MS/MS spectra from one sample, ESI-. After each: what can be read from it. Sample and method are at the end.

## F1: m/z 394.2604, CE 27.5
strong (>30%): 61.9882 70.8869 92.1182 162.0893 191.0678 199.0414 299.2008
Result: Unknown.

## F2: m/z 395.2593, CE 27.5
strong (>30%): 163.1128 [C11H15O-] 219.1393 [C14H19O2-] 395.2594 [C26H35O3- (precursor)]
medium (5-30%): 57.0347 [C3H5O-]
weak (<5%): 92.1169
Result: Ion C26H35O3-, likely [M-H]- of C26H36O3; structure open. Class: Benzene and substituted derivatives. Estimated probability 1.00.

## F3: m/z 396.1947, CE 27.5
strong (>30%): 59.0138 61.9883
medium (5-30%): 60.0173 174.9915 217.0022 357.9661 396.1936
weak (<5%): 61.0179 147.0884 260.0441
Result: Unknown.

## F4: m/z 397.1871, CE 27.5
strong (>30%): 59.0140 [C2H3O2-] 397.1871 [C20H29O8- (precursor)]
medium (5-30%): 55.0190 [C3H3O-] 71.0139 [C3H3O2-] 73.0295 [C3H5O2-] 83.0139 [C4H3O2-] 85.0296 [C4H5O2-] 89.0245 [C3H5O3-] 101.0244 [C4H5O3-] 113.0246 [C5H5O3-]
weak (<5%): 57.0346 60.0172 87.0087 [C3H3O3-] 95.0137 [C5H3O2-] 99.0088 [C4H3O3-] 217.0029
Result: Ion C20H29O8-, likely [M-H]- of C20H30O8; structure open. Estimated probability 0.97.

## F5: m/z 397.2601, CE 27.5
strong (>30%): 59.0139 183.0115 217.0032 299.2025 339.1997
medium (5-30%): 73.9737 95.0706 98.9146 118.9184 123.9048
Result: No confident match or formula.

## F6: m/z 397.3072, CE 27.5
strong (>30%): 130.0873 [C6H12NO2-] 143.1191 [C7H15N2O-] 397.3074 [C22H41N2O4- (precursor)]
medium (5-30%): 61.9883 73.0406 [C2H5N2O-] 266.2126 [C16H28NO2-] 353.3173 [C21H41N2O2-]
weak (<5%): 59.0138 [C2H3O2-] 187.1089
Result: Ion C22H41N2O4-, likely [M-H]- of C22H42N2O4; structure open. Class: Carboxylic acids and derivatives. Estimated probability 0.99.

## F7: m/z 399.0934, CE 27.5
strong (>30%): 72.9931 [C2HO3-] 81.0346 [C5H5O-] 125.0244 [C6H5O3-] 129.0193 [C5H5O4-] 205.0355 [C7H9O7-] 223.0461 [C7H11O8-]
medium (5-30%): 71.0138 [C3H3O2-] 75.0086 [C2H3O3-] 85.0295 [C4H5O2-] 99.0088 [C4H3O3-] 113.0246 [C5H5O3-] 117.0193 [C4H5O4-] 134.0373 [C8H6O2-•] 143.0350 [C6H7O4-] 147.0301 [C5H7O5-]
weak (<5%): 69.0346 [C4H5O-] 87.0089 [C3H3O3-] 131.0351 [C5H7O4-] 161.0455 [C6H9O5-]
Result: Ion C17H19O11-, likely [M-H]- of C17H20O11; structure open. Estimated probability 1.00.

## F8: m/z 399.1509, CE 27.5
strong (>30%): 101.0244 [C4H5O3-] 221.1033 [C9H17O6-] 353.1456 [C14H25O10-]
medium (5-30%): 59.0139 [C2H3O2-] 71.0138 [C3H3O2-] 73.0294 [C3H5O2-] 83.0138 [C4H3O2-] 85.0295 [C4H5O2-] 89.0245 [C3H5O3-] 113.0245 [C5H5O3-] 161.0456 [C6H9O5-]
weak (<5%): 99.0089 [C4H3O3-]
Result: The ion is C15H27O12-. Class: Organooxygen compounds. Estimated probability 0.99.

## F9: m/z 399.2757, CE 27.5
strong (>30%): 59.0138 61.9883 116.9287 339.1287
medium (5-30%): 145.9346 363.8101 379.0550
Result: No annotation.

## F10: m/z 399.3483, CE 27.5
strong (>30%): 72.9931 [C2HO3-] 399.3480 [C24H47O4- (precursor)]
medium (5-30%): 75.0088 [C2H3O3-]
weak (<5%): 71.0134 [C3H3O2-] 323.3320 [C22H43O-] 350.2887
Result: Ion C24H47O4-, likely [M-H]- of C24H48O4; structure open. Class: Fatty Acyls. Estimated probability 0.99.
Possible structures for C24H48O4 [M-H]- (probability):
  2,3-dihydroxytetracosanoic acid, CCCCCCCCCCCCCCCCCCCCCC(O)C(O)C(=O)O: 48%
  other: 52%

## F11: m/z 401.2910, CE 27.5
strong (>30%): 59.0139 [C2H3O2-]
weak (<5%): 89.0244 [C3H5O3-] 341.1094
Result: The ion is C22H41O6-. Estimated probability 0.91.

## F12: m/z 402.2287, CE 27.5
strong (>30%): 59.0139 [C2H3O2-]
weak (<5%): 89.0247 342.1129
Result: Level 4: C23H33NO5 | [M-H]-.

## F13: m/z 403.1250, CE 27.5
strong (>30%): 166.0271 [C8H6O4-•] 167.0349 [C8H7O4-] 181.0507 [C9H9O4-] 226.0483 [C10H10O6-•] 241.0719 [C11H13O6-] 403.1247 [C17H23O11- (precursor)]
medium (5-30%): 123.0450 [C7H7O2-] 153.0558 [C8H9O3-] 182.0585 [C9H10O4-•] 225.0407 [C10H9O6-] 329.0884 [C14H17O9-] 388.1013 [C16H20O11-•]
weak (<5%): 139.0398 [C7H7O3-] 151.0035 197.0817 [C10H13O4-] 208.0378 223.0614
Result: The ion is C17H23O11-. Class: Organooxygen compounds. Estimated probability 0.99.

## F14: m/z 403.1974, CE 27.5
strong (>30%): 59.0139 [C2H3O2-] 403.1977 [C19H31O9- (precursor)]
medium (5-30%): 61.9884 71.0139 [C3H3O2-] 85.0295 [C4H5O2-] 89.0245 [C3H5O3-] 101.0244 [C4H5O3-] 113.0245 [C5H5O3-] 223.1342 [C13H19O3-]
weak (<5%): 73.0293 [C3H5O2-] 83.0137 [C4H3O2-] 95.0135 [C5H3O2-] 119.0350 [C4H7O4-] 123.0818
Result: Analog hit: 12:4+3O fatty acyl hexoside | O=C(O)CC1CCC(=O)C1CC=CCCOC1OC(CO)C(O)C(O)C1O | [M-H]- | delta +16.0313 | +CH4. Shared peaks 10, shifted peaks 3. Likely C19H32O9, observed as [M-H]-. The link is tentative.

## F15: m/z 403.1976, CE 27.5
strong (>30%): 59.0139 [C2H3O2-] 403.1978 [C19H31O9- (precursor)]
medium (5-30%): 61.9884 71.0138 [C3H3O2-] 85.0294 [C4H5O2-] 89.0244 [C3H5O3-] 101.0244 [C4H5O3-] 223.1340 [C13H19O3-]
weak (<5%): 55.0191 [C3H3O-] 57.0346 [C3H5O-] 69.0346 71.0502 [C4H7O-] 83.0138 [C4H3O2-] 95.0138 [C5H3O2-] 113.0246 [C5H5O3-] 119.0346 [C4H7O4-] 123.0814 179.1442 [C12H19O-] 241.1448
Result: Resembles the [M-H]- spectrum of 12:4+3O fatty acyl hexoside (O=C(O)CC1CCC(=O)C1CC=CCCOC1OC(CO)C(O)C(O)C1O, m/z 387.1661); the precursor differs by +CH4. 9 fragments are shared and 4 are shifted. Formula C19H32O9, [M-H]-. The scaffold is a hypothesis.

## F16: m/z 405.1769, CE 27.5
strong (>30%): 59.0139 [C2H3O2-] 61.9883 139.1129 [C9H15O-] 183.1026 [C10H15O3-] 243.1237 [C12H19O5-] 285.1348 [C14H21O6-] 345.1559 [C16H25O8-]
medium (5-30%): 71.0138 [C3H3O2-] 73.0294 [C3H5O2-] 125.0972 [C8H13O-] 165.0192 [C8H5O4-] 180.0428 181.1232 [C11H17O2-] 195.0671 199.1339 [C11H19O3-] 225.1132 [C12H17O4-] 315.1454 [C15H23O7-] 319.2124 405.1753 [C18H29O10- (precursor)]
weak (<5%): 57.0344 [C3H5O-] 101.0244 [C4H5O3-] 361.2246
Result: The ion is C18H29O10-. Estimated probability 1.00.

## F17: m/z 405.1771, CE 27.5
strong (>30%): 59.0139 [C2H3O2-] 405.1760 [C18H29O10- (precursor)]
medium (5-30%): 71.0138 [C3H3O2-] 85.0296 [C4H5O2-] 89.0244 [C3H5O3-] 101.0244 [C4H5O3-] 113.0245 [C5H5O3-] 145.1023 163.1132 [C11H15O-]
weak (<5%): 57.0345 [C3H5O-] 61.9882 73.0293 [C3H5O2-] 83.0137 [C4H3O2-] 87.0088 [C3H3O3-] 119.0350 [C4H7O4-] 183.1024 225.1127 [C12H17O4-] 243.1232 387.1645 [C18H27O9-]
Result: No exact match. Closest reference: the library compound, CC1=C(COC2OC(CO)C(O)C(O)C2O)C(C(CO)C(=O)O)CC1 ([M-H]- 361.1504), shifted by +44.0262 (+C2H4O). (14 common, 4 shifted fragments) Likely C18H30O10, observed as [M-H]-. The formula is firmer than the structure.

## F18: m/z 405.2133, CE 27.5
strong (>30%): 59.0139 [C2H3O2-] 405.2132 [C19H33O9- (precursor)]
medium (5-30%): 71.0138 [C3H3O2-] 85.0295 [C4H5O2-] 89.0244 [C3H5O3-] 101.0243 [C4H5O3-] 113.0244 [C5H5O3-] 119.0351 [C4H7O4-] 225.1498 [C13H21O3-]
weak (<5%): 61.9884 73.0293 [C3H5O2-] 83.0138 [C4H3O2-] 95.0136 [C5H3O2-] 108.0218 152.0119 167.0349 [C8H7O4-] 183.1030 221.0455 243.1604 [C13H23O4-]
Result: The ion is C19H33O9-. Estimated probability 1.00.

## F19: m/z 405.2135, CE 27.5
strong (>30%): 59.0139 [C2H3O2-] 405.2134 [C19H33O9- (precursor)]
medium (5-30%): 61.9884 71.0138 [C3H3O2-] 85.0295 [C4H5O2-] 89.0244 [C3H5O3-] 101.0243 [C4H5O3-] 113.0246 [C5H5O3-] 166.0278 [C8H6O4-•] 225.1502 [C13H21O3-] 243.1604 [C13H23O4-]
weak (<5%): 55.0188 [C3H3O-] 57.0344 [C3H5O-] 73.0294 [C3H5O2-] 82.9541 83.0137 [C4H3O2-] 87.0451 [C4H7O2-] 95.0139 [C5H3O2-] 119.0347 [C4H7O4-] 127.0764 [C7H11O2-] 167.0346 [C8H7O4-] 181.0508 [C9H9O4-]
Result: The ion is C19H33O9-. Estimated probability 1.00.

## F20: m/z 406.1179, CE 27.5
strong (>30%): 71.0138 [C3H3O2-] 101.0244 [C4H5O3-] 111.0326 [C5H5NO2-•] 152.0718 [C8H10NO2-] 161.0459 [C6H9O5-] 200.0750 [C9H14NO2S-] 406.1176 [C16H24NO9S- (precursor)]
medium (5-30%): 57.0344 [C3H5O-] 59.0140 [C2H3O2-] 61.9884 73.0293 [C3H5O2-] 83.0137 [C4H3O2-] 85.0295 [C4H5O2-] 113.0245 [C5H5O3-] 124.0402 [C6H6NO2-] 137.0485 199.0668
weak (<5%): 55.0187 [C3H3O-] 89.0244 [C3H5O3-] 99.0085 [C4H3O3-] 110.0609 [C6H8NO-] 124.0765 [C7H10NO-]
Result: The ion is best explained as C16H24NO9S-.

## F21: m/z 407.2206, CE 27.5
strong (>30%): 78.9590 [O3P-] 152.9959 [C3H6O5P-]
medium (5-30%): 96.9696 [H2O4P-] 407.2209 [C19H36O7P- (precursor)]
weak (<5%): 171.0068
Result: [M-H]- of LPA 16:1, C19H37O7P. Estimated probability 0.96.

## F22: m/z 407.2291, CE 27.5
strong (>30%): 407.2289 [C19H35O9- (precursor)]
medium (5-30%): 59.0139 [C2H3O2-] 71.0138 [C3H3O2-] 85.0294 [C4H5O2-] 89.0244 [C3H5O3-] 101.0243 [C4H5O3-] 130.0871 227.1653 [C13H23O3-] 245.1758 [C13H25O4-]
weak (<5%): 55.0188 [C3H3O-] 57.0346 61.9883 72.9929 83.0138 [C4H3O2-] 95.0139 [C5H3O2-] 113.0245 [C5H5O3-] 119.0350 [C4H7O4-] 199.1817 332.1282 347.1513 372.2130 389.2184 [C19H33O8-]
Result: The ion is C19H35O9-. Estimated probability 1.00.

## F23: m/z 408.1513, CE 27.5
strong (>30%): 59.0139 [C2H3O2-] 71.0139 [C3H3O2-] 89.0245 [C3H5O3-] 101.0244 [C4H5O3-] 161.0456 [C6H9O5-]
medium (5-30%): 73.0295 [C3H5O2-] 83.0140 [C4H3O2-] 85.0297 [C4H5O2-] 113.0245 [C5H5O3-] 119.0352 129.0195 [C5H5O4-] 131.0351 [C5H7O4-] 179.0562 323.0991 408.1493 [C16H26NO11- (precursor)]
weak (<5%): 87.0087 [C3H3O3-] 95.0138 [C5H3O2-] 97.0294 [C5H5O2-] 99.0088 [C4H3O3-] 142.0331 143.0348 [C6H7O4-] 161.0819
Result: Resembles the [M+HCOO]- spectrum of a known compound (CC(C)C(C#N)OC1OC(COC2OCC(O)(CO)C2O)C(O)C(O)C1O, m/z 438.1617); the precursor differs by -CH2O. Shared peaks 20, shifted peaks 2. So [M+HCOO]- of C15H25NO9. The link is tentative.

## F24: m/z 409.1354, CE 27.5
strong (>30%): 123.0451 [C7H7O2-] 153.0557 [C8H9O3-] 197.0456 [C9H9O5-]
medium (5-30%): 69.0345 [C4H5O-] 81.0345 [C5H5O-] 95.0502 [C6H7O-] 97.0294 [C5H5O2-] 229.0717 [C10H13O6-]
weak (<5%): 95.0138 111.0452 [C6H7O2-]
Result: Best ion formula, uncertain: C16H25O12-. Estimated probability 0.61.

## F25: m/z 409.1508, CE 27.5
strong (>30%): 149.0244 [C8H5O3-] 150.0323 [C8H6O3-•] 165.0557 [C9H9O3-] 361.1298 [C19H21O7-]
medium (5-30%): 121.0294 [C7H5O2-] 122.0374 151.0405 [C8H7O3-] 164.0477 [C9H8O3-•] 195.0662 [C10H11O4-] 229.1555 285.0770 286.0851 301.1088 [C17H17O5-]
weak (<5%): 59.0138 [C2H3O2-] 130.0873 180.0423 185.1662 409.1528 [C20H25O9- (precursor)]
Result: Ion C20H25O9-, likely [M-H]- of C20H26O9; structure open. Estimated probability 0.98.
Possible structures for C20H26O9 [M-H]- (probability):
  COc1cc(C(O)C(CO)Oc2ccc(C(O)C(O)CO)cc2OC)ccc1O: 49%
  other: 51%

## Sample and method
Source given for the study: Manihot esculenta
MS platform: Q Exactive
Dataset: Reference metabolome of Manihot esculenta, several tissues, redundant spectra removed
